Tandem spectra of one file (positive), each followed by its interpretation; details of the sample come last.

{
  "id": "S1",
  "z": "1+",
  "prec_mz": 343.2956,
  "ions": [[293.2096, 27], [275.2006, 26], [240.2320, 100, "C15H30NO+"], [163.0753, 20, "C10H11O2+"], [109.1012, 15, "C8H13+"], [107.0851, 9, "C8H11+"], [105.0335, 9, "C7H5O+"], [95.0853, 20, "C7H11+"], [95.0158, 15], [81.0699, 17, "C6H9+"]]
}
Composition C19H39N2O3+; not identified further. Likely class: Carboxylic acids and derivatives. (p = 1.00). Eluted at 5.0 min.

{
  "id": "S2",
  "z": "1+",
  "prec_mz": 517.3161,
  "ions": [[453.2988, 36, "C29H41O4+ loss of CH2O2 + H2O"], [219.1378, 45, "C14H19O2+"], [189.1642, 30, "C14H21+"], [187.1490, 45], [173.1323, 100, "C13H17+"], [161.1322, 50, "C12H17+"], [159.1173, 43, "C12H15+"], [147.1168, 32, "C11H15+"], [119.0855, 35, "C9H11+"], [95.0854, 38, "C7H11+"]]
}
C30H45O7+; most likely C30H44O7 as [M+H]+. No structure assigned. (p = 0.96). Eluted at 4.8 min.

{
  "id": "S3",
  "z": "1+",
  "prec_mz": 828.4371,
  "ions": [[457.3310, 100, "C29H45O4+"], [439.3197, 25, "C29H43O3+"], [411.3263, 17, "C28H43O2+"], [393.3154, 23, "C28H41O+"], [205.1588, 23, "C14H21O+"], [203.1796, 21, "C15H23+"], [201.1637, 20, "C15H21+"], [189.1638, 24, "C14H21+"], [187.1481, 41, "C14H19+"], [177.1638, 22, "C13H21+"]]
}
C41H66NO16+; most likely C41H62O16 as [M+NH4]+. No structure assigned. (p = 0.98). Eluted at 4.9 min.

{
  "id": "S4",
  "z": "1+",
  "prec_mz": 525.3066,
  "ions": [[458.5582, 6], [279.1702, 37, "C15H23N2O3+"], [247.1435, 63, "C14H19N2O2+"], [219.1493, 84, "C13H19N2O+"], [166.0859, 9, "C9H12NO2+"], [120.0808, 89, "C8H10N+"], [86.0964, 100, "C5H12N+"], [84.0810, 6, "C5H10N+"], [72.0810, 18, "C4H10N+"], [70.0653, 6, "C4H8N+"]]
}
C29H41N4O5+; most likely C29H40N4O5 as [M+H]+. No structure assigned. (p = 0.97). Eluted at 3.9 min.
Structure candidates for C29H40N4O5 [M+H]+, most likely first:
  0.18 CC(C)CC(NC(=O)C(NC(=O)C(N)Cc1ccccc1)C(C)C)C(=O)NC(Cc1ccccc1)C(=O)O (in silico)
  0.05 CCC(C)C(NC(=O)C(NC(=O)C(N)Cc1ccccc1)C(C)C)C(=O)NC(Cc1ccccc1)C(=O)O (in silico)
  0.77 not listed

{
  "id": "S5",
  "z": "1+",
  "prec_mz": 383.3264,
  "ions": [[366.3198, 10], [365.3160, 100, "C22H41N2O2+ loss of H2O"], [349.2892, 9], [348.2899, 48, "C22H38NO2+ loss of H2O + NH3"], [109.1012, 10, "C8H13+"], [95.0857, 10, "C7H11+"], [81.0701, 10, "C6H9+"], [72.0810, 44, "C4H10N+"], [70.0654, 15, "C4H8N+"], [67.0544, 5, "C5H7+"]]
}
C22H43N2O3+; most likely C22H42N2O3 as [M+H]+. No structure assigned. (p = 0.96). Eluted at 4.6 min.

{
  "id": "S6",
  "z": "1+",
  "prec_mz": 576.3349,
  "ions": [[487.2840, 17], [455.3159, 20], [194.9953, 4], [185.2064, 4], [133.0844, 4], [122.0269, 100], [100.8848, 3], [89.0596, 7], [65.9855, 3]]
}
No confident match or formula. Eluted at 4.5 min.

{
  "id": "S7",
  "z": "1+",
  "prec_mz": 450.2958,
  "ions": [[450.2961, 100, "C24H40N3O5+ (precursor)"], [404.2913, 21, "C23H38N3O3+ loss of CH2O2"], [369.0641, 17], [156.0766, 33, "C6H10N3O2+"], [136.0614, 6], [112.0866, 5, "C5H10N3+"], [110.0712, 54, "C5H8N3+"], [95.0603, 8, "C5H7N2+"], [84.0808, 4], [81.0698, 4, "C6H9+"]]
}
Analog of FA 18:2 amide of histidine; mass difference +31.9898, +O2. Formula C24H39N3O5, [M+H]+. Treat the relationship as a lead only. Eluted at 3.9 min.

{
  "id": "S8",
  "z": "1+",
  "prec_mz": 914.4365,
  "ions": [[457.3312, 100, "C29H45O4+"], [439.3201, 41, "C29H43O3+"], [393.3163, 27, "C28H41O+"], [205.1583, 28, "C14H21O+"], [203.1795, 36, "C15H23+"], [201.1638, 29, "C15H21+"], [189.1636, 33, "C14H21+"], [187.1478, 58, "C14H19+"], [177.1638, 31, "C13H21+"], [141.0180, 42, "C6H5O4+"]]
}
C44H68NO19+; most likely C44H64O19 as [M+NH4]+. No structure assigned. (p = 0.92). Eluted at 4.9 min.

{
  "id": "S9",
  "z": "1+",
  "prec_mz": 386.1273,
  "ions": [[386.1280, 100, "C18H20N5O3S+ (precursor)"], [320.1515, 3, "C18H18N5O+ loss of H2O2S"], [234.1869, 3], [231.1243, 21, "C12H15N4O+"], [230.1158, 27, "C12H14N4O+•"], [229.1080, 51, "C12H13N4O+"], [202.0992, 2], [156.0120, 10, "C6H6NO2S+"], [93.0703, 2, "C7H9+"], [86.0964, 3, "C5H12N+"]]
}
C18H20N5O3S+; most likely C18H19N5O3S as [M+H]+. No structure assigned. (p = 0.97). Eluted at 5.2 min.
Structure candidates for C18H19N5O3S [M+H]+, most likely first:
  0.11 Nc1ccc(S(=O)(=O)Nc2nc3ccccc3nc2N2CCOCC2)cc1
  0.89 not listed

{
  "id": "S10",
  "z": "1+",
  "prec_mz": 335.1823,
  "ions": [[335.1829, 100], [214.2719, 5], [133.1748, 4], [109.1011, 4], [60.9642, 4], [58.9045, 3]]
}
Unassigned. Eluted at 5.0 min.

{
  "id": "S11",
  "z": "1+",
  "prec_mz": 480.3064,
  "ions": [[480.3069, 100, "C23H47NO7P+ (precursor)"], [434.3002, 27], [271.2057, 9], [253.1952, 7, "C19H25+"], [184.0729, 21, "C5H15NO4P+"], [156.0771, 17], [126.0220, 14], [110.0713, 43], [104.1069, 43, "C5H14NO+"], [86.0963, 8, "C5H12N+"]]
}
LPC 15:1, C23H46NO7P, [M+H]+; lysophosphatidylcholine by its class-specific fragments. The chain is known only by its carbons and double bonds. Eluted at 4.3 min.

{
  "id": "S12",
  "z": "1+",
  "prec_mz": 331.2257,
  "ions": [[331.2247, 16, "C21H31O3+ (precursor)"], [315.0500, 31], [267.2107, 16, "C20H27+ loss of CH2O2 + H2O"], [256.2178, 60, "C19H28+•"], [255.2099, 100, "C19H27+ loss of C2H4O3"], [161.1325, 16, "C12H17+"], [149.0598, 84, "C9H9O2+"], [147.1167, 41, "C11H15+"], [81.0701, 19, "C6H9+"], [60.0448, 46]]
}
Composition C21H31O3+; not identified further. (p = 0.98). Eluted at 4.4 min.

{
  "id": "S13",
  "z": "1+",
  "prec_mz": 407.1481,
  "ions": [[407.1472, 6, "C24H23O6+ (precursor)"], [301.1064, 25, "C17H17O5+"], [259.0956, 5, "C15H15O4+"], [181.0493, 13, "C9H9O4+"], [107.0491, 100, "C7H7O+"]]
}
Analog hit: a known compound | Cc1c(O)ccc2c1OCC(c1ccc(O)cc1)C2c1ccc(O)cc1 | [M+H]+ | delta +58.0055 | +C2H2O2. Formula C24H22O6, [M+H]+. The scaffold is a hypothesis. Eluted at 5.3 min.

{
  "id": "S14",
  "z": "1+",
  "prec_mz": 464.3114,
  "ions": [[464.3117, 100, "C25H42N3O5+ (precursor)"], [418.3075, 22, "C24H40N3O3+ loss of CH2O2"], [156.0770, 25, "C6H10N3O2+"], [152.0571, 4], [136.0614, 4], [112.0868, 9, "C5H10N3+"], [110.0712, 70, "C5H8N3+"], [107.0855, 4, "C8H11+"], [95.0603, 10, "C5H7N2+"], [84.0809, 4, "C5H10N+"]]
}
Composition C25H42N3O5+; not identified further. (p = 0.98). Eluted at 4.4 min.

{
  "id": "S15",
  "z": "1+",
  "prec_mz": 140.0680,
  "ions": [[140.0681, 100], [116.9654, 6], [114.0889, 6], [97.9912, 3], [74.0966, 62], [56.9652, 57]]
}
Unassigned. Eluted at 3.7 min.

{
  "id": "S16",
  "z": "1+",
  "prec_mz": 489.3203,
  "ions": [[187.1485, 32, "C14H19+"], [173.1326, 76, "C13H17+"], [161.1324, 100, "C12H17+"], [159.1169, 60, "C12H15+"], [157.1014, 28, "C12H13+"], [145.1010, 32, "C11H13+"], [133.1011, 39, "C10H13+"], [119.0855, 40, "C9H11+"], [107.0854, 37], [95.0856, 34, "C7H11+"]]
}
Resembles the [M+H-H2O]+ spectrum of Arjungenin (CC1(C)CCC2(C(=O)O)CCC3(C)C(=CCC4C5(C)CC(O)C(O)C(C)(CO)C5CCC43C)C2C1O, m/z 487.3418); the precursor differs by +O -CH2. That gives C29H45O6+. The formula is firmer than the structure. Eluted at 4.2 min.

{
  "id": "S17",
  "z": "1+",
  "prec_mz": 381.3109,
  "ions": [[381.3115, 29, "C22H41N2O3+ (precursor)"], [363.3009, 100, "C22H39N2O2+ loss of H2O"], [346.2743, 32, "C22H36NO2+ loss of H2O + NH3"], [292.2267, 21, "C18H30NO2+ loss of C4H11NO"], [275.1997, 13], [163.0751, 14, "C10H11O2+"], [151.0744, 7, "C9H11O2+"], [87.0441, 6, "C4H7O2+"], [72.0811, 42, "C4H10N+"], [69.0702, 11, "C5H9+"]]
}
C22H41N2O3+; most likely C22H40N2O3 as [M+H]+. No structure assigned. (p = 0.94). Eluted at 4.9 min.

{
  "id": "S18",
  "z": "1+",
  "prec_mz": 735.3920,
  "ions": [[457.2270, 5], [344.1450, 77], [279.1703, 6, "C15H23N2O3+"], [229.1183, 48], [201.1233, 100, "C9H17N2O3+"], [159.0917, 5, "C10H11N2+"], [120.0808, 31, "C8H10N+"], [86.0965, 74, "C5H12N+"], [72.0811, 21, "C4H10N+"], [70.0654, 6, "C4H8N+"]]
}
C35H55N6O11+; most likely C35H54N6O11 as [M+H]+. No structure assigned. Likely class: Polypeptides. (p = 0.99). Eluted at 4.0 min.

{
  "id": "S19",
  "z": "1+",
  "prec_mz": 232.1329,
  "ions": [[232.1331, 100, "C14H18NO2+ (precursor)"], [226.9670, 3], [208.9554, 3], [205.1052, 5], [204.1020, 80, "C12H14NO2+ loss of C2H4"], [172.0973, 25], [93.0076, 3], [87.0441, 69, "C4H7O2+"], [86.0601, 3], [84.9595, 3]]
}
Composition C14H18NO2+; not identified further. (p = 0.99). Eluted at 4.5 min.

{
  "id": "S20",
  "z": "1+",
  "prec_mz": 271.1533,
  "ions": [[253.1433, 26, "C14H21O4+ loss of H2O"], [235.1331, 13, "C14H19O3+ loss of 2 H2O"], [229.1432, 44, "C12H21O4+ loss of C2H2O"], [193.1224, 18, "C12H17O2+ loss of C2H6O3"], [183.1378, 21, "C11H19O2+ loss of C3H4O3"], [165.1274, 100, "C11H17O+"], [147.1168, 60, "C11H15+"], [123.1168, 15, "C9H15+"], [107.0854, 13, "C8H11+"], [105.0700, 12, "C8H9+"]]
}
Composition C14H23O5+; not identified further. (p = 1.00). Eluted at 3.8 min.

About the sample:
Organism or sample type: Mus musculus
Acquired on: Q Exactive
Study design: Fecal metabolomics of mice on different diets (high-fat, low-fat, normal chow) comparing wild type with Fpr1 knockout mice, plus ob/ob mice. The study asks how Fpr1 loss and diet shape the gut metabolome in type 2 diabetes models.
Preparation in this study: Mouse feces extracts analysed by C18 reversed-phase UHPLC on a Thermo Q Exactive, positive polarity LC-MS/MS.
Material: feces
Genotype: wild type
Medium: normal chow diet
Study: SEED - Fpr1
